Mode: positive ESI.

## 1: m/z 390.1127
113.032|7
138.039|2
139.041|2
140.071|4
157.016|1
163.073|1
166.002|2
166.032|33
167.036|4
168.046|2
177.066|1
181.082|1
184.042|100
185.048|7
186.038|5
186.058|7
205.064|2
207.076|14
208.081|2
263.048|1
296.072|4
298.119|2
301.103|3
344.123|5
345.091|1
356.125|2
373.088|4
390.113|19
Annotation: Formula C18H19N3O5S, ion [M+H]+. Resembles cefprozil (CC=CC1=C(C(=O)O)N2C(=O)C(NC(=O)C(N)c3ccc(O)cc3)C2SC1) but not peak for peak; possibly an isomer. Observed at 156 s.
Peak formulas, by exact mass: 390.113 = precursor; 344.123 = C17H18N3O5+ (loss of CH2S); 207.076 = C10H11N2O3+; 186.058 = C8H12NO2S+; 184.042 = C8H10NO2S+; 166.032 = C8H8NOS+; 140.071 = C7H10NO2+

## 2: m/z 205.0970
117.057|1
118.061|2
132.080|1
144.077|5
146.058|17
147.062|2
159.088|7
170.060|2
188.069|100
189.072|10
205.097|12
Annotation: Tryptophan, C11H12N2O2, [M+H]+, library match (level 2). SMILES NC(Cc1c[nH]c2ccccc12)C(=O)O Could also be O=C(O)CNCc1c[nH]c2ccccc12. Observed at 79 s.
Peak formulas, by exact mass: 205.097 = precursor; 188.069 = C11H10NO2+ (loss of NH3); 170.060 = C11H8NO+ (loss of H2O + NH3); 146.058 = C9H8NO+ (loss of C2H5NO); 132.080 = C9H10N+ (loss of C2H3NO2)

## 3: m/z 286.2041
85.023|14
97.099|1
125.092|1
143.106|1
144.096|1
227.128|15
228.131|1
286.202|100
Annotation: The ion is C15H28NO4+. Class: Fatty Acyls. Observed at 175 s.
Peak formulas, by exact mass: 286.202 = precursor; 227.128 = C12H19O4+ (loss of C3H9N)

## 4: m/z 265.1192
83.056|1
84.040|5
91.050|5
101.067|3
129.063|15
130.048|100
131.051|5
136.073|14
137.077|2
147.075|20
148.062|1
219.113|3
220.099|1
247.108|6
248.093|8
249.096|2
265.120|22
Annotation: C13H16N2O4, seen as [M+H]+. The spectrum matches Phenylacetylglutamine, N=C(O)CCC(N=C(O)Cc1ccccc1)C(=O)O (MSI level 2). Observed at 131 s.
Peak formulas, by exact mass: 265.120 = precursor; 248.093 = C13H14NO4+ (loss of NH3); 247.108 = C13H15N2O3+ (loss of H2O); 147.075 = C5H11N2O3+; 91.050 = C2H7N2O2+

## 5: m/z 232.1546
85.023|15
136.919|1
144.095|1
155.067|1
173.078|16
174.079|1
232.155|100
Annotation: The ion is C11H22NO4+. Observed at 56 s.
Peak formulas, by exact mass: 232.155 = precursor; 173.078 = C8H13O4+ (loss of C3H9N)

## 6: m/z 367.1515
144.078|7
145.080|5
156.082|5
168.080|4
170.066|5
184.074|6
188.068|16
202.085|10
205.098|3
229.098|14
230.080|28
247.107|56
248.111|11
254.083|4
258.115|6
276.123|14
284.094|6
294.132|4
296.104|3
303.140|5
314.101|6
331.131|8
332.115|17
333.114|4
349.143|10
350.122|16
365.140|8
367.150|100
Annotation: Level 3: C17H22N2O7 | [M+H]+ | Tryptophan 2-C-mannoside or isomer | NC(Cc1c(C2OC(CO)C(O)C(O)C2O)[nH]c2ccccc12)C(=O)O. Observed at 36 s.
Peak formulas, by exact mass: 367.150 = precursor; 350.122 = C17H20NO7+ (loss of NH3); 332.115 = C17H18NO6+ (loss of H2O + NH3); 331.131 = C17H19N2O5+ (loss of 2 H2O); 247.107 = C13H15N2O3+; 230.080 = C13H12NO3+; 229.098 = C13H13N2O2+; 205.098 = C11H13N2O2+

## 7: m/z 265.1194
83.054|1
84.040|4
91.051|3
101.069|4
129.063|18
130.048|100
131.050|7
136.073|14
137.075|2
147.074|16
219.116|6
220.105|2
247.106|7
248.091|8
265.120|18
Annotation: [M+H]+ of Phenylacetylglutamine (C13H16N2O4); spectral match. N=C(O)CCC(N=C(O)Cc1ccccc1)C(=O)O. Observed at 129 s.
Peak formulas, by exact mass: 265.120 = precursor; 248.091 = C13H14NO4+ (loss of NH3); 247.106 = C13H15N2O3+ (loss of H2O); 147.074 = C5H11N2O3+; 130.048 = C5H8NO3+; 91.051 = C2H7N2O2+

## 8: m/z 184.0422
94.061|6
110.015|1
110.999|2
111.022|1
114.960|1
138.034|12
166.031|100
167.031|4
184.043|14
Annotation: The ion is C8H10NO2S+. Possibly formed in the source. Observed at 133 s.
Peak formulas, by exact mass: 184.043 = precursor; 166.031 = C8H8NOS+ (loss of H2O)

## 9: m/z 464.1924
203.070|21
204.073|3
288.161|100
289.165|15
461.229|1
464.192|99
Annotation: C23H30NO9+; most likely C23H29NO9 as [M+H]+. No structure assigned. Observed at 181 s.
Peak formulas, by exact mass: 464.192 = precursor; 288.161 = C17H22NO3+; 203.070 = C12H11O3+
Chance of each structure for C23H29NO9 [M+H]+: COc1cc(C=CC=CC(=O)N2CCCCC2)ccc1OC1OC(C(=O)O)C(O)C(O)C1O (in silico) 20%; other 80%

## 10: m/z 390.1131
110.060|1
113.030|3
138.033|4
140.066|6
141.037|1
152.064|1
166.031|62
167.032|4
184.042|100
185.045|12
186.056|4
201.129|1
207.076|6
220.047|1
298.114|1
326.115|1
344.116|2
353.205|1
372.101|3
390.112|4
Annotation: Formula C18H19N3O5S, ion [M+H]+. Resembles cefprozil (CC=CC1=C(C(=O)O)N2C(=O)C(NC(=O)C(N)c3ccc(O)cc3)C2SC1) but not peak for peak; possibly an isomer. Observed at 161 s.
Peak formulas, by exact mass: 390.112 = precursor; 207.076 = C10H11N2O3+; 186.056 = C8H12NO2S+; 184.042 = C8H10NO2S+; 166.031 = C8H8NOS+

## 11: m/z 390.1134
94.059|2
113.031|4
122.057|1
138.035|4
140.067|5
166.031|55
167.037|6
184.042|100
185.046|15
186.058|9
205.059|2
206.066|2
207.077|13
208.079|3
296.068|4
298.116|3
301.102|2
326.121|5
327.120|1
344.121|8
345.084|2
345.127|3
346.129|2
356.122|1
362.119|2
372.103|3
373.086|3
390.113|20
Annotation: [M+H]+ of C18H19N3O5S. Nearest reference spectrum cefprozil, O=C1C(NC(=O)C(N)c2ccc(O)cc2)C2SCC(C=CC)=C(C(=O)O)N12; the fit is partial, so an isomer is as likely. Observed at 155 s.
Peak formulas, by exact mass: 390.113 = precursor; 344.121 = C17H18N3O5+ (loss of CH2S); 186.058 = C8H12NO2S+; 184.042 = C8H10NO2S+; 166.031 = C8H8NOS+

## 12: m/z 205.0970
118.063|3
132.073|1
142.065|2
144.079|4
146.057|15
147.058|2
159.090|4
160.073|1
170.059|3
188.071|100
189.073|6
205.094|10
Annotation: C11H12N2O2, seen as [M+H]+. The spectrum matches Tryptophan, OC(=O)C(N)Cc1c[nH]c2ccccc12 (MSI level 2). Could also be O=C(O)CNCc1c[nH]c2ccccc12. Observed at 81 s.
Peak formulas, by exact mass: 205.094 = precursor; 188.071 = C11H10NO2+ (loss of NH3); 170.059 = C11H8NO+ (loss of H2O + NH3); 159.090 = C10H11N2+ (loss of CH2O2); 144.079 = C10H10N+ (loss of CH3NO2); 118.063 = C8H8N+ (loss of C3H5NO2)

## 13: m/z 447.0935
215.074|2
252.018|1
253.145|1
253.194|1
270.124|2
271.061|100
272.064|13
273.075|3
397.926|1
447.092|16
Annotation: C21H19O11+; most likely C21H18O11 as [M+H]+. No structure assigned. Class: Isoflavonoids. Observed at 160 s.
Peak formulas, by exact mass: 447.092 = precursor; 271.061 = C15H11O5+
Chance of each structure for C21H18O11 [M+H]+: O=C(O)C1OC(Oc2cc(O)c3c(=O)c(-c4ccc(O)cc4)coc3c2)C(O)C(O)C1O 16%; other 84%

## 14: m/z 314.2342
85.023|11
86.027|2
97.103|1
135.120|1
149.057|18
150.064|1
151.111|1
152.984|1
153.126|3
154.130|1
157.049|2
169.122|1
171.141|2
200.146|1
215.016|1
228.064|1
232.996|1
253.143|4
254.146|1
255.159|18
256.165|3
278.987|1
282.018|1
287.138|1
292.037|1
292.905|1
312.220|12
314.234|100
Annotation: The ion is C17H32NO4+. Class: Fatty Acyls. Observed at 200 s.
Peak formulas, by exact mass: 314.234 = precursor; 255.159 = C14H23O4+ (loss of C3H9N); 169.122 = C10H17O2+; 157.049 = C7H9O4+; 153.126 = C10H17O+; 149.057 = C9H9O2+

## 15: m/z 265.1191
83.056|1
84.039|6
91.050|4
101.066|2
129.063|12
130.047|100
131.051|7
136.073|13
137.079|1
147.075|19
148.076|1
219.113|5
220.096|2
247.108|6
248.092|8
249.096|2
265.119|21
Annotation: Neutral formula C13H16N2O4 ([M+H]+); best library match Phenylacetylglutamine, SMILES N=C(O)CCC(N=C(O)Cc1ccccc1)C(=O)O. Observed at 130 s.
Peak formulas, by exact mass: 265.119 = precursor; 248.092 = C13H14NO4+ (loss of NH3); 247.108 = C13H15N2O3+ (loss of H2O); 147.075 = C5H11N2O3+; 91.050 = C2H7N2O2+

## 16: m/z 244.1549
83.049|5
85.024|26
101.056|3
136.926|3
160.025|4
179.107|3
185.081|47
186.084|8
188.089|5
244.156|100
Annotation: The ion is C12H22NO4+. Observed at 118 s.
Peak formulas, by exact mass: 244.156 = precursor; 185.081 = C9H13O4+ (loss of C3H9N); 179.107 = C11H15O2+ (loss of CH7NO2); 83.049 = C5H7O+

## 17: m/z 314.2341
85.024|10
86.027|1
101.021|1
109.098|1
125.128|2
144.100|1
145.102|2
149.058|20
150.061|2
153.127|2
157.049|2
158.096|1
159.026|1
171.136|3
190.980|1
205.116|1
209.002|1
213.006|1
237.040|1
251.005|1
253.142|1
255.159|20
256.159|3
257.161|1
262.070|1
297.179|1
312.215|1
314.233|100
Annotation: The ion is C17H32NO4+. Observed at 199 s.
Peak formulas, by exact mass: 314.233 = precursor; 255.159 = C14H23O4+ (loss of C3H9N); 171.136 = C10H19O2+; 158.096 = C11H12N+; 157.049 = C7H9O4+; 153.127 = C10H17O+; 149.058 = C9H9O2+; 144.100 = C7H14NO2+

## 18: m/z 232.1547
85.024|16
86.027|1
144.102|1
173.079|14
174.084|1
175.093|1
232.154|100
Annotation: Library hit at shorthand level: CAR 4:0 | C11H21NO4 | [M+H]+. Observed at 58 s.
Peak formulas, by exact mass: 232.154 = precursor; 173.079 = C8H13O4+ (loss of C3H9N); 144.102 = C7H14NO2+ (loss of C4H8O2)

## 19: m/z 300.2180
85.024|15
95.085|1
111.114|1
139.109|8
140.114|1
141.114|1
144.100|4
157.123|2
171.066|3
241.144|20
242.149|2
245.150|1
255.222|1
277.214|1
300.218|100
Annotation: The ion is C16H30NO4+. Observed at 183 s.
Peak formulas, by exact mass: 300.218 = precursor; 241.144 = C13H21O4+ (loss of C3H9N); 171.066 = C8H11O4+; 157.123 = C9H17O2+; 144.100 = C7H14NO2+; 139.109 = C9H15O+; 95.085 = C7H11+

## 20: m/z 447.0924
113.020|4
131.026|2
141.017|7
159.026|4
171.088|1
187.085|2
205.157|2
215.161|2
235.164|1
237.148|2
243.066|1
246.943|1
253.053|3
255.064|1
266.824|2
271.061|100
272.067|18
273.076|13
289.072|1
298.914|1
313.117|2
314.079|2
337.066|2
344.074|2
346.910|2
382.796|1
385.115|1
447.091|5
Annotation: The ion is C21H19O11+. Observed at 166 s.
Peak formulas, by exact mass: 447.091 = precursor; 273.076 = C15H13O5+; 271.061 = C15H11O5+; 141.017 = C6H5O4+

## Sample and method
Sample origin: Homo sapiens
Mass spectrometer: maXis
Study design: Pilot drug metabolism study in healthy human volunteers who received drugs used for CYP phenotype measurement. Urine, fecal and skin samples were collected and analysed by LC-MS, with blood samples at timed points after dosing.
Clinical group: healthy
Material: urine
Title: DrugMetabolism
Accession: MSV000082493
